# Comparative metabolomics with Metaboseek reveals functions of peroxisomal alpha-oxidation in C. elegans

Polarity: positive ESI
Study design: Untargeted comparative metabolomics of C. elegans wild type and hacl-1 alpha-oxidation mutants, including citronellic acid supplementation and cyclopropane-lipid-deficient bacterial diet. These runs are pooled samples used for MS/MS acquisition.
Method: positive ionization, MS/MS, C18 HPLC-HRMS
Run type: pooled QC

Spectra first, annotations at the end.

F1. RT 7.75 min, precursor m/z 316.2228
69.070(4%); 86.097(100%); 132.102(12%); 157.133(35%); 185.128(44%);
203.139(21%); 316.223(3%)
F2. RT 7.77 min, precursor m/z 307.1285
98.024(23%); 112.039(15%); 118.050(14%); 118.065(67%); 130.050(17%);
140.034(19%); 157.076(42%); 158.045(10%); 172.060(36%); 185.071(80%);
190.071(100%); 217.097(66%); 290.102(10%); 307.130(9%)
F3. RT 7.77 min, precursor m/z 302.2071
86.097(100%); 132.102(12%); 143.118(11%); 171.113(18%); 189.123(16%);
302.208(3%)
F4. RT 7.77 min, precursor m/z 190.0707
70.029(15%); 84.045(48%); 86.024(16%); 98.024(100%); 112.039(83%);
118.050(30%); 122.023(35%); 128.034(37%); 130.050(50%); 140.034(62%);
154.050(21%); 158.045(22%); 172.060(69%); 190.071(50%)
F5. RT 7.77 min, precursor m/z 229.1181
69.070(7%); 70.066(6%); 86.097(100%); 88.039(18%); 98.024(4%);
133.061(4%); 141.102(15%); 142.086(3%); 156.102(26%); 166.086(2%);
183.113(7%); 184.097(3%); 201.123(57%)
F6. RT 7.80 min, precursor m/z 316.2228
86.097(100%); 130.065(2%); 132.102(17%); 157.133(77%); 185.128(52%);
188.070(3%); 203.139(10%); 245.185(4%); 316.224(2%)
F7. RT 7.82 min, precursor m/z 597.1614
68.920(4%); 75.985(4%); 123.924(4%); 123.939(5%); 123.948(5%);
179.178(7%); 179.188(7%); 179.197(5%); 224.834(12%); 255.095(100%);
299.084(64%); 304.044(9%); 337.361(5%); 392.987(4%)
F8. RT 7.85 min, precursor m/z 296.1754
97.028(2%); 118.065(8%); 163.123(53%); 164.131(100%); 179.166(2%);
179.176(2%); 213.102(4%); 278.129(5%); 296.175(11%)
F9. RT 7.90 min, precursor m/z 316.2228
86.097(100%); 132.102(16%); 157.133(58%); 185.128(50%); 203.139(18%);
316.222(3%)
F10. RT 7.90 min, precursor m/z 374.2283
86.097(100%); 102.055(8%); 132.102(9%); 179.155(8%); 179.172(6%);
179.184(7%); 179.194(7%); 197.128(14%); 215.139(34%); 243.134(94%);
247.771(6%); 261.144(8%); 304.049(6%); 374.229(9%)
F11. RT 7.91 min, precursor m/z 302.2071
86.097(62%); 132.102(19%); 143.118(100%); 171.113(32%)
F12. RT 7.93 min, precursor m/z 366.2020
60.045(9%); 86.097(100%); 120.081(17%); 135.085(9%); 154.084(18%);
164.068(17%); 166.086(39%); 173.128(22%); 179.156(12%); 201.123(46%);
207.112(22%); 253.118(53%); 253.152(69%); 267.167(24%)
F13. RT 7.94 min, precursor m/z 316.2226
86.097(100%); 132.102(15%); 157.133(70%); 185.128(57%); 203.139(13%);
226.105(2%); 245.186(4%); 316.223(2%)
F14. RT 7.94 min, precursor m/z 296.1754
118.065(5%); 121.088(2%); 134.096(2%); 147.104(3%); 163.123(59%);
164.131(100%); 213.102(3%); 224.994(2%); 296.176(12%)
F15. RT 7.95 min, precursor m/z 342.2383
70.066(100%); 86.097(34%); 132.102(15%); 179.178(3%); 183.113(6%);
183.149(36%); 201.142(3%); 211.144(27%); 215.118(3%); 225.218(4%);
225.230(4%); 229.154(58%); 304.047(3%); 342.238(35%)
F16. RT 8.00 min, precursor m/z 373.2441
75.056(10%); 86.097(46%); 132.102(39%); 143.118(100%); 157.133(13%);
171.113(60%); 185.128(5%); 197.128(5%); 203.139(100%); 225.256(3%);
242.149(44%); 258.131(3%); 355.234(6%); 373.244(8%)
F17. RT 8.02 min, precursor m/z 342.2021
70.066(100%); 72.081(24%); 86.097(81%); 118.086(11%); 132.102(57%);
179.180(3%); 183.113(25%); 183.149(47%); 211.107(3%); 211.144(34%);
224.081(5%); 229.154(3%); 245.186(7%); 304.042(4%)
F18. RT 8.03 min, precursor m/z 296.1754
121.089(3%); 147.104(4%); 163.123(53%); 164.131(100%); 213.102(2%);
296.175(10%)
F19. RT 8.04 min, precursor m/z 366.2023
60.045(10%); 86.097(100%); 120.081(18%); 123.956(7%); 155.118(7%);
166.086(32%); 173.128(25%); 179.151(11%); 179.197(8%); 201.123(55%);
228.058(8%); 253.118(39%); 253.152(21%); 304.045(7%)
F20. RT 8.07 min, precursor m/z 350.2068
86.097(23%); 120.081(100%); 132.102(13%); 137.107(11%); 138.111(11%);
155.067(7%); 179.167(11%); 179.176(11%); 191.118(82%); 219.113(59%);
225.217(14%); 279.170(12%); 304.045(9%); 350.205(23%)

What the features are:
F1 (316.2228): C15H30N3O4+; most likely C15H29N3O4 as [M+H]+. No structure assigned.
Peaks: m/z 86.097 C5H12N+; m/z 132.102 C6H14NO2+; m/z 157.133 C8H17N2O+; m/z 185.128 C9H17N2O2+; m/z 203.139 C9H19N2O3+; m/z 316.223 C15H30N3O4+ precursor
Ranked candidates for C15H29N3O4 [M+H]+: Leu-Ala-Leu, CC(C)CC(N)C(=O)NC(C)C(=O)NC(CC(C)C)C(=O)O 13%; other 87%
F2 (307.1285): C15H19N2O5+; most likely C15H18N2O5 as [M+H]+. No structure assigned. (p = 0.99).
Peaks: m/z 98.024 C4H4NO2+; m/z 112.039 C5H6NO2+; m/z 118.050 C4H8NO3+; m/z 118.065 C8H8N+; m/z 130.050 C5H8NO3+; m/z 140.034 C6H6NO3+; m/z 157.076 C10H9N2+; m/z 158.045 C6H8NO4+; m/z 172.060 C7H10NO4+; m/z 185.071 C11H9N2O+; m/z 190.071 C7H12NO5+; m/z 217.097 C12H13N2O2+ (loss of C3H6O3); m/z 290.102 C15H16NO5+ (loss of NH3); m/z 307.130 C15H19N2O5+ precursor
F3 (302.2071): C14H28N3O4+; most likely C14H27N3O4 as [M+H]+. No structure assigned.
Peaks: m/z 86.097 C5H12N+; m/z 132.102 C6H14NO2+; m/z 143.118 C7H15N2O+; m/z 171.113 C8H15N2O2+; m/z 189.123 C8H17N2O3+; m/z 302.208 C14H28N3O4+ precursor
Ranked candidates for C14H27N3O4 [M+H]+: CC(C)CC(N)C(=O)NCC(=O)NC(CC(C)C)C(=O)O 13%; Leu-Gly-Ile, CCC(C)C(NC(=O)CNC(=O)C(N)CC(C)C)C(=O)O 8%; Ile-Gly-Leu, CCC(C)C(N)C(=O)NCC(=O)NC(CC(C)C)C(=O)O 7%; Ile-Gly-Ile, CCC(C)C(N)C(=O)NCC(=O)NC(C(=O)O)C(C)CC 5%; other 67%
F4 (190.0707): Composition C7H12NO5+; not identified further. (p = 1.00).
Peaks: m/z 70.029 C3H4NO+; m/z 84.045 C4H6NO+; m/z 86.024 C3H4NO2+; m/z 98.024 C4H4NO2+ (loss of C3H8O3); m/z 112.039 C5H6NO2+ (loss of C2H6O3); m/z 118.050 C4H8NO3+ (loss of C3H4O2); m/z 122.023 C6H4NO2+ (loss of CH8O3); m/z 128.034 C5H6NO3+ (loss of C2H6O2); m/z 130.050 C5H8NO3+ (loss of C2H4O2); m/z 140.034 C6H6NO3+ (loss of CH6O2); m/z 154.050 C7H8NO3+ (loss of 2 H2O); m/z 158.045 C6H8NO4+ (loss of CH4O); m/z 172.060 C7H10NO4+ (loss of H2O); m/z 190.071 C7H12NO5+ precursor
F5 (229.1181): Composition C10H17N2O4+; not identified further.
Peaks: m/z 69.070 C5H9+; m/z 70.066 C4H8N+; m/z 86.097 C5H12N+; m/z 88.039 C3H6NO2+; m/z 133.061 C4H9N2O3+ (loss of C6H8O); m/z 141.102 C7H13N2O+ (loss of C3H4O3); m/z 156.102 C8H14NO2+ (loss of C2H3NO2); m/z 183.113 C9H15N2O2+ (loss of CH2O2); m/z 201.123 C9H17N2O3+ (loss of CO)
Ranked candidates: CC(C)CC1NC(=O)C(CC(=O)O)NC1=O as [M+H]+ 12%; Asp-Ile, CCC(C)C(NC(=O)C(N)CC(=O)O)C(=O)O as [M+H-H2O]+ 5%; aspartylleucine, CC(C)CC(NC(=O)C(N)CC(=O)O)C(=O)O as [M+H-H2O]+ 4%; other 79%
F6 (316.2228): C15H30N3O4+; most likely C15H29N3O4 as [M+H]+. No structure assigned.
Peaks: m/z 86.097 C5H12N+; m/z 132.102 C6H14NO2+; m/z 157.133 C8H17N2O+; m/z 185.128 C9H17N2O2+; m/z 203.139 C9H19N2O3+; m/z 316.224 C15H30N3O4+ precursor
Ranked candidates for C15H29N3O4 [M+H]+: Leu-Ala-Leu, CC(C)CC(N)C(=O)NC(C)C(=O)NC(CC(C)C)C(=O)O 13%; other 87%
F7 (597.1614): No annotation.
F8 (296.1754): Best formula C18H21N3O as [M+H]+; not identified further.
Peaks: m/z 118.065 C8H8N+; m/z 163.123 C10H15N2+; m/z 164.131 C10H16N2+•; m/z 296.175 C18H22N3O+ precursor
F9 (316.2228): C15H30N3O4+; most likely C15H29N3O4 as [M+H]+. No structure assigned. (p = 1.00).
Peaks: m/z 86.097 C5H12N+; m/z 132.102 C6H14NO2+; m/z 157.133 C8H17N2O+; m/z 185.128 C9H17N2O2+; m/z 203.139 C9H19N2O3+; m/z 316.222 C15H30N3O4+ precursor
Ranked candidates for C15H29N3O4 [M+H]+: Leu-Ala-Leu, CC(C)CC(N)C(=O)NC(C)C(=O)NC(CC(C)C)C(=O)O 13%; other 87%
F10 (374.2283): C17H32N3O6+; most likely C17H31N3O6 as [M+H]+. No structure assigned. (p = 0.90).
Peaks: m/z 86.097 C5H12N+; m/z 102.055 C4H8NO2+; m/z 132.102 C6H14NO2+; m/z 197.128 C10H17N2O2+; m/z 215.139 C10H19N2O3+; m/z 243.134 C11H19N2O4+; m/z 261.144 C11H21N2O5+; m/z 374.229 C17H32N3O6+ precursor
F11 (302.2071): C14H28N3O4+; most likely C14H27N3O4 as [M+H]+. No structure assigned. (p = 0.98).
Peaks: m/z 86.097 C5H12N+; m/z 132.102 C6H14NO2+; m/z 143.118 C7H15N2O+; m/z 171.113 C8H15N2O2+
Ranked candidates for C14H27N3O4 [M+H]+: Gly-Ile-Ile, CCC(C)C(NC(=O)C(NC(=O)CN)C(C)CC)C(=O)O 17%; Gly-Leu-Ile, CCC(C)C(NC(=O)C(CC(C)C)NC(=O)CN)C(=O)O 5%; Gly-Ile-Leu, CCC(C)C(NC(=O)CN)C(=O)NC(CC(C)C)C(=O)O 4%; other 74%
F12 (366.2020): C18H28N3O5+; most likely C18H27N3O5 as [M+H]+. No structure assigned. (p = 0.94).
Peaks: m/z 60.045 C2H6NO+; m/z 86.097 C5H12N+; m/z 120.081 C8H10N+; m/z 166.086 C9H12NO2+; m/z 173.128 C8H17N2O2+; m/z 201.123 C9H17N2O3+; m/z 207.112 C11H15N2O2+; m/z 253.118 C12H17N2O4+
Ranked candidates for C18H27N3O5 [M+H]+: Ile-Ser-Phe, CCC(C)C(N)C(=O)NC(CO)C(=O)NC(Cc1ccccc1)C(=O)O 50%; Leu-Ser-Phe, CC(C)CC(N)C(=O)NC(CO)C(=O)NC(Cc1ccccc1)C(=O)O 12%; other 38%
F13 (316.2226): C15H30N3O4+; most likely C15H29N3O4 as [M+H]+. No structure assigned. (p = 1.00).
Peaks: m/z 86.097 C5H12N+; m/z 132.102 C6H14NO2+; m/z 157.133 C8H17N2O+; m/z 185.128 C9H17N2O2+; m/z 203.139 C9H19N2O3+; m/z 316.223 C15H30N3O4+ precursor
Ranked candidates for C15H29N3O4 [M+H]+: Leu-Ala-Leu, CC(C)CC(N)C(=O)NC(C)C(=O)NC(CC(C)C)C(=O)O 13%; other 87%
F14 (296.1754): C18H22N3O+ fits the precursor and fragments; [M+H]+ of C18H21N3O. Structure not assigned.
Peaks: m/z 118.065 C8H8N+; m/z 163.123 C10H15N2+; m/z 164.131 C10H16N2+•; m/z 296.176 C18H22N3O+ precursor
F15 (342.2383): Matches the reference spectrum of diprotin A. Formula C17H31N3O4, ion [M+H]+, structure C(=O)(NC(C(=O)O)C(C)CC)C1CCCN1C(=O)C(N)C(C)CC. Regioisomers cannot be ruled out by MS2.
Peaks: m/z 70.066 C4H8N+; m/z 86.097 C5H12N+; m/z 132.102 C6H14NO2+; m/z 183.149 C10H19N2O+; m/z 211.144 C11H19N2O2+; m/z 229.154 C11H21N2O3+; m/z 342.238 C17H32N3O4+ precursor
F16 (373.2441): C17H33N4O5+; most likely C17H32N4O5 as [M+H]+. No structure assigned.
Peaks: m/z 75.056 C2H7N2O+; m/z 86.097 C5H12N+; m/z 132.102 C6H14NO2+; m/z 143.118 C7H15N2O+; m/z 157.133 C8H17N2O+; m/z 171.113 C8H15N2O2+; m/z 185.128 C9H17N2O2+; m/z 197.128 C10H17N2O2+; m/z 203.139 C9H19N2O3+; m/z 242.149 C11H20N3O3+; m/z 355.234 C17H31N4O4+ (loss of H2O); m/z 373.244 C17H33N4O5+ precursor
F17 (342.2021): C16H28N3O5+; most likely C16H27N3O5 as [M+H]+. No structure assigned. (p = 0.96).
Peaks: m/z 70.066 C4H8N+; m/z 72.081 C4H10N+; m/z 86.097 C5H12N+; m/z 118.086 C5H12NO2+; m/z 132.102 C6H14NO2+; m/z 183.113 C9H15N2O2+; m/z 183.149 C10H19N2O+; m/z 211.144 C11H19N2O2+; m/z 245.186 C12H25N2O3+ (loss of C4H3NO2)
F18 (296.1754): Level 4: C18H21N3O | [M+H]+.
Peaks: m/z 163.123 C10H15N2+; m/z 164.131 C10H16N2+•; m/z 296.175 C18H22N3O+ precursor
F19 (366.2023): C18H28N3O5+; most likely C18H27N3O5 as [M+H]+. No structure assigned. (p = 0.95).
Peaks: m/z 60.045 C2H6NO+; m/z 86.097 C5H12N+; m/z 120.081 C8H10N+; m/z 155.118 C8H15N2O+; m/z 166.086 C9H12NO2+; m/z 173.128 C8H17N2O2+; m/z 201.123 C9H17N2O3+; m/z 253.118 C12H17N2O4+
Ranked candidates for C18H27N3O5 [M+H]+: Ile-Ser-Phe, CCC(C)C(N)C(=O)NC(CO)C(=O)NC(Cc1ccccc1)C(=O)O 50%; Leu-Ser-Phe, CC(C)CC(N)C(=O)NC(CO)C(=O)NC(Cc1ccccc1)C(=O)O 12%; other 38%
F20 (350.2068): C18H28N3O4+; most likely C18H27N3O4 as [M+H]+. No structure assigned. (p = 0.94).
Peaks: m/z 86.097 C5H12N+; m/z 120.081 C8H10N+; m/z 132.102 C6H14NO2+; m/z 137.107 C8H13N2+; m/z 191.118 C11H15N2O+; m/z 219.113 C12H15N2O2+; m/z 279.170 C15H23N2O3+ (loss of C3H5NO); m/z 350.205 C18H28N3O4+ precursor
Ranked candidates for C18H27N3O4 [M+H]+: Ala-Phe-Leu, CC(C)CC(NC(=O)C(Cc1ccccc1)NC(=O)C(C)N)C(=O)O 10%; Ala-Phe-Ile, CCC(C)C(NC(=O)C(Cc1ccccc1)NC(=O)C(C)N)C(=O)O 6%; other 84%
